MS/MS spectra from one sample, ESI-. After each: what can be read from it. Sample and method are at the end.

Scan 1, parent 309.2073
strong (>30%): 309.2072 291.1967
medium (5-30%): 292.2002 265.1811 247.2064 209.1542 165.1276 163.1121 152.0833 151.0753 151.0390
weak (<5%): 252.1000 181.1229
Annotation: Composition C18H29O4-; not identified further. Confidence 0.99. Energy setting: 27.5.
Peaks:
m/z 309.2072 precursor
m/z 291.1967 C18H27O3- (loss of H2O)
m/z 265.1811 C16H25O3- (loss of C2H4O)

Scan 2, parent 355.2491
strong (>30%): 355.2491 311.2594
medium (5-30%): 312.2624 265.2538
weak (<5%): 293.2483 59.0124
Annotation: Ion C20H35O5-, likely [M-H]- of C20H36O5; structure open. Class: Fatty Acyls. Confidence 0.98. Energy setting: 27.5.
Peaks:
m/z 355.2491 precursor
m/z 311.2594 C19H35O3- (loss of CO2)
m/z 265.2538 C18H33O- (loss of C2H2O4)

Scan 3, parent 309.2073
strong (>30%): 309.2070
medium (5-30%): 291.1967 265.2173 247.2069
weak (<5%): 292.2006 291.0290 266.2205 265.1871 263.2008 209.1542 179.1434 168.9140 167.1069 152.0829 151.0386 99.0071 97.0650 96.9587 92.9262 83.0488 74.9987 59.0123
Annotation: Composition C18H29O4-; not identified further. Confidence 1.00. Energy setting: 27.5.
Peaks:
m/z 309.2070 precursor
m/z 291.1967 C18H27O3- (loss of H2O)
m/z 265.2173 C17H29O2- (loss of CO2)
m/z 247.2069 C17H27O- (loss of CH2O3)

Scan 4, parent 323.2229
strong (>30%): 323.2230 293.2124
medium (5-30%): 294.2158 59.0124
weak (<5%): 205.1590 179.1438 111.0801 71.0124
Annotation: Ion C19H31O4-, likely [M-H]- of C19H32O4; structure open. Confidence 0.95. Energy setting: 27.5.
Peaks:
m/z 323.2230 precursor
m/z 293.2124 C18H29O3- (loss of CH2O)

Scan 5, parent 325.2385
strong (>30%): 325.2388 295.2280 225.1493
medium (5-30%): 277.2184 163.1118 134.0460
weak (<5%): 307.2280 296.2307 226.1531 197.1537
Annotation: Composition C19H33O4-; not identified further. Confidence 0.98. Energy setting: 27.5.
Possible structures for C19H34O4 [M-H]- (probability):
0.05 CCCCCC1C=CC(CCCCCC(CO)C(=O)O)C(O)C1
0.03 11-methoxy-12,13-epoxy-9-octadecenoic acid, CCCCCC1OC1C(C=CCCCCCCCC(=O)O)OC
0.92 none of these
Peaks:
m/z 325.2388 precursor
m/z 307.2280 C19H31O3- (loss of H2O)
m/z 295.2280 C18H31O3- (loss of CH2O)
m/z 277.2184 C18H29O2- (loss of CH4O2)
m/z 225.1493 C13H21O3- (loss of C6H12O)

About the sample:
Organism listed for the study: Marchantia polymorpha
Instrument: Q Exactive
Title: Reference metabolome of Marchantia polymorpha, several tissues, redundant spectra removed
